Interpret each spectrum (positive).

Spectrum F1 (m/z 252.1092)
59.0494	6.0
60.0528	2.5
99.0444	2.4 (C5H7O2+)
101.0602	10.0
117.0552	2.8 (C5H9O3+)
136.0623	100.0 (C5H6N5+)
Result: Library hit: Deoxyadenosine; C10H13N5O3; [M+H]+; Nc1ncnc2c1ncn2C1CC(O)C(CO)O1. Alternative with the same formula: 5'-deoxyadenosine (CC1OC(n2cnc3c(N)ncnc32)C(O)C1O). Belongs to Nucleosides, nucleotides, and analogues / Purine nucleosides. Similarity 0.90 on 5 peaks. Retention time: 149 s. CE 35.

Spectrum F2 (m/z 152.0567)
110.0351	29.8 (C4H4N3O+ loss of CH2N2)
130.0852	21.2
132.9078	21.3
135.0306	46.9 (C5H3N4O+ loss of NH3)
152.0572	100.0 (C5H6N5O+ (precursor))
Result: Ion formula C5H6N5O+; adduct and structure open. Estimated probability 1.00. Retention time: 150 s. CE 35.

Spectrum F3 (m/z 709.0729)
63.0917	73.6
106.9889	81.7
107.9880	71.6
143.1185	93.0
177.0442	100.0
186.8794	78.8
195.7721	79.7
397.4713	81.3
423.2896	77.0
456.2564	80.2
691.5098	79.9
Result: Not annotated. Retention time: 151 s. CE 35.

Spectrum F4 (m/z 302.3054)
55.0545	5.5 (C4H7+)
58.0654	5.8
72.0811	41.5
86.0968	74.3
88.0759	6.7
112.8961	4.7
131.0732	4.4
185.1651	24.3
213.1603	9.9
240.2691	21.9 (C16H34N+ loss of C2H6O2)
302.3062	100.0 (C18H40NO2+ (precursor))
Result: Ion formula C18H40NO2+; adduct and structure open. Estimated probability 1.00. Retention time: 152 s. CE 35.

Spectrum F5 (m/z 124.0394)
68.0498	5.7 (C4H6N+ loss of C2O2)
78.0342	2.8 (C5H4N+ loss of CH2O2)
79.0419	2.1
80.0499	53.3 (C5H6N+ loss of CO2)
96.0448	40.2 (C5H6NO+ loss of CO)
119.0608	1.2
124.0398	100.0 (C6H6NO2+ (precursor))
Result: [M+H]+ of nicotinic acid (C6H5NO2); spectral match. O=C(O)c1cccnc1 The isomer Isonicotinic acid (O=C(O)c1ccncc1) fits about as well. Belongs to Pyridines and derivatives. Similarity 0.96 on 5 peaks. Retention time: 153 s. CE 35.

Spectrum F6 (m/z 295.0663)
58.0651	5.3
149.9715	6.4
149.9827	6.7
159.0283	100.0 (C5H4N4NaO+)
168.8611	6.3
Result: Ion formula C10H8N8NaO2+; adduct and structure open. This ion alone may not settle the call. Estimated probability 0.96. Retention time: 156 s. CE 35.

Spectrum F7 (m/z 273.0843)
136.0623	4.4 (C5H6N5+)
137.0464	100.0 (C5H5N4O+)
Result: Ion formula C10H9N8O2+; adduct and structure open. Class: Imidazopyrimidines. Estimated probability 0.98. Retention time: 157 s. CE 35.

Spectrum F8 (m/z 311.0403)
59.0607	17.8
137.0462	5.8 (C5H5N4O+)
144.1527	2.7
175.0022	100.0 (C5H4KN4O+)
177.0169	2.8
178.2148	2.7
215.9967	2.6
297.2889	2.9
307.2726	2.7
Result: Ion formula C10H8KN8O2+; adduct and structure open. This ion alone may not settle the call. Estimated probability 0.96. Retention time: 159 s. CE 35.

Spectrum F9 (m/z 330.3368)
57.0702	5.6 (C4H9+)
70.0654	6.5 (C4H8N+)
88.0758	12.4 (C4H10NO+)
95.1199	3.5
106.0863	5.8 (C4H12NO2+)
126.9185	4.3
142.8996	4.3
156.0519	4.4
192.2266	3.9
199.0836	6.1
330.3376	100.0 (C20H44NO2+ (precursor))
Result: Ion formula C20H44NO2+; adduct and structure open. Estimated probability 0.94. Retention time: 159 s. CE 35.
Ranked candidates: 2-[hexadecyl(2-hydroxyethyl)amino]ethanol, CCCCCCCCCCCCCCCCN(CCO)CCO as [M+H]+ 0.26 | eicosanoate, CCCCCCCCCCCCCCCCCCCC(=O)O as [M+NH4]+ 0.09 | none of these 0.65

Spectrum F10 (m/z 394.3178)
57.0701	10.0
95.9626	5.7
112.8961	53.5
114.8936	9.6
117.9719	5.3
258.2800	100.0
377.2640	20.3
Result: Unassigned. Retention time: 165 s. CE 35.

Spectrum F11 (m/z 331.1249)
117.8414	19.8
141.0408	24.1
153.0415	25.5 (C5H5N4O2+)
157.0725	46.5 (C5H9N4O2+)
171.0681	18.7 (C9H7N4+)
181.0726	64.6 (C7H9N4O2+)
199.0832	100.0 (C7H11N4O3+)
223.0837	29.7 (C9H11N4O3+)
278.9593	20.6
315.9941	20.8
331.1250	50.3 (C12H19N4O7+ (precursor))
Result: Likely formula C12H18N4O7 ([M+H]+, ion C12H19N4O7+). Estimated probability 0.83. Retention time: 166 s. CE 35.

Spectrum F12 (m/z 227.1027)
55.0665	16.1
56.0010	13.4
65.0731	16.6
84.0812	15.1 (C5H10N+)
87.9130	15.3
109.0766	20.1 (C6H9N2+)
139.0870	18.8 (C7H11N2O+ loss of C3H4O3)
143.0929	14.5
167.0822	98.0 (C8H11N2O2+ loss of C2H4O2)
209.0928	99.5 (C10H13N2O3+ loss of H2O)
227.1033	100.0 (C10H15N2O4+ (precursor))
Result: Likely formula C10H14N2O4 ([M+H]+, ion C10H15N2O4+). Estimated probability 0.79. Retention time: 168 s. CE 35.

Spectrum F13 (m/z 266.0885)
101.9567	4.9
104.8559	6.2
114.8933	10.3
116.8914	6.1
136.0623	100.0 (C5H6N5+)
167.9509	4.9
266.0890	21.0 (C10H12N5O4+ (precursor))
Result: Ion formula C10H12N5O4+; adduct and structure open. Estimated probability 0.93. Retention time: 172 s. CE 35.
Ranked candidates for C10H11N5O4 [M+H]+: 5'-dehydroadenosine, Nc1ncnc2c1ncn2C1OC(C=O)C(O)C1O 0.20 | Adenosine dialdehyde, Nc1ncnc2c1ncn2C(C=O)OC(C=O)CO 0.05 | none of these 0.75

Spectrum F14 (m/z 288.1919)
55.0545	5.1 (C4H7+)
69.9794	2.3
72.0812	100.0 (C4H10N+)
91.0179	2.3
96.1312	2.0
112.8960	9.0
171.1498	34.8 (C9H19N2O+)
171.9601	2.2
189.1239	4.7 (C8H17N2O3+ loss of C5H9NO)
199.1448	14.4 (C10H19N2O2+ loss of C3H7NO2)
209.9128	2.1
230.9147	2.1
Result: Likely formula C13H25N3O4 ([M+H]+, ion C13H26N3O4+). Estimated probability 0.97. Retention time: 175 s. CE 35.
Ranked candidates for C13H25N3O4 [M+H]+: Val-Val-Ala, CC(NC(=O)C(NC(=O)C(N)C(C)C)C(C)C)C(=O)O 0.27 | Val-Ala-Val, CC(NC(=O)C(N)C(C)C)C(=O)NC(C(=O)O)C(C)C 0.07 | none of these 0.66

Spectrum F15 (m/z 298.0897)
83.0107	2.2 (C2H4NaO2+)
105.9405	1.1
112.8961	1.5
113.0212	3.2 (C3H6NaO3+)
136.0620	3.8 (C4H10NO4+)
137.0462	1.6
152.0571	2.3
166.0729	9.4
189.9275	1.2
208.0585	10.5 (C8H11NNaO4+ loss of C3H6O3)
226.0692	33.2 (C8H13NNaO5+ loss of C3H4O2)
298.0906	100.0 (C11H17NNaO7+ (precursor))
Result: Likely formula C11H17NO7 ([M+Na]+, ion C11H17NNaO7+). Estimated probability 0.90. Retention time: 176 s. CE 35.
Ranked candidates for C11H17NO7 [M+Na]+: CC(O)=NC1C2OCC(O2)C(O)C1OC(C)C(=O)O 0.45 | CC(=O)NC1C2COC(O2)C(O)C1OC(C)C(=O)O 0.09 | none of these 0.46

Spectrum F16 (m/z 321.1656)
81.0338	2.1
84.0447	4.3 (C4H6NO+)
96.0448	8.7 (C5H6NO+)
97.0286	2.0
98.0606	5.2 (C5H8NO+)
109.0289	4.0
112.8961	5.8
114.8934	2.1
126.0554	15.4 (C6H8NO2+)
138.0555	100.0 (C7H8NO2+)
144.0660	19.9 (C6H10NO3+)
168.0661	24.0 (C8H10NO3+)
186.0767	29.4 (C8H12NO4+)
276.1086	35.7 (C11H18NO7+ loss of C2H7N)
Result: Ion formula C13H25N2O7+; adduct and structure open. Class: Organooxygen compounds. Estimated probability 1.00. Retention time: 177 s. CE 35.

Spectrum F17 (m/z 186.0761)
69.0338	9.3 (C4H5O+)
80.0499	6.0 (C5H6N+)
81.0339	6.8 (C5H5O+)
84.0447	12.6 (C4H6NO+)
96.0448	47.0 (C5H6NO+ loss of C3H6O3)
97.0287	11.0 (C5H5O2+ loss of C3H7NO2)
98.0603	16.5 (C5H8NO+ loss of C3H4O3)
109.0289	9.0 (C6H5O2+ loss of C2H7NO2)
112.8960	9.3
126.0555	24.8 (C6H8NO2+ loss of C2H4O2)
138.0555	100.0 (C7H8NO2+ loss of CH4O2)
144.0659	36.5 (C6H10NO3+ loss of C2H2O)
168.0658	8.4 (C8H10NO3+ loss of H2O)
186.0760	10.1 (C8H12NO4+ (precursor))
Result: Ion formula C8H12NO4+; adduct and structure open. Class: Organooxygen compounds. Estimated probability 1.00. Retention time: 179 s. CE 35.

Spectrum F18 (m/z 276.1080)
69.0339	3.2
81.0339	3.3
84.0448	8.1 (C4H6NO+)
96.0449	16.6 (C5H6NO+)
97.0289	3.8
98.0605	8.5 (C5H8NO+)
109.0289	5.1 (C6H5O2+)
126.0555	17.2 (C6H8NO2+)
138.0556	100.0 (C7H8NO2+)
144.0661	19.7 (C6H10NO3+)
168.0661	13.0 (C8H10NO3+)
186.0767	8.7 (C8H12NO4+ loss of C3H6O3)
Result: Ion formula C11H18NO7+; adduct and structure open. Class: Organooxygen compounds. Estimated probability 1.00. Retention time: 179 s. CE 35.

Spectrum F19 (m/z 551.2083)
84.0447	2.7
96.0447	2.7
98.0605	4.1 (C5H8NO+)
126.0555	13.7 (C6H8NO2+)
138.0555	100.0 (C7H8NO2+)
144.0660	19.1 (C6H10NO3+)
168.0661	28.1 (C8H10NO3+)
186.0767	38.2 (C8H12NO4+)
276.1087	76.4 (C11H18NO7+)
Result: Ion formula C22H35N2O14+; adduct and structure open. Estimated probability 0.94. Retention time: 180 s. CE 35.

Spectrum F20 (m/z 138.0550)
50.9796	6.0
56.0133	16.0 (C2H2NO+ loss of C5H6O)
57.9994	5.7
65.8902	5.9
68.0497	8.4 (C4H6N+ loss of C3H2O2)
69.0161	6.8
69.0339	30.9 (C4H5O+ loss of C3H3NO)
82.0654	8.7 (C5H8N+ loss of C2O2)
96.0448	100.0 (C5H6NO+ loss of C2H2O)
138.0552	54.9 (C7H8NO2+ (precursor))
Result: Ion formula C7H8NO2+; adduct and structure open. Possibly formed in the source. Estimated probability 1.00. Retention time: 180 s. CE 35.

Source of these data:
Source: Vibrio cholerae
MS platform: Thermo Fusion Orbitrap
This injection: method: hilic pos; strain: N16961 background; material: bacterial cells
Project: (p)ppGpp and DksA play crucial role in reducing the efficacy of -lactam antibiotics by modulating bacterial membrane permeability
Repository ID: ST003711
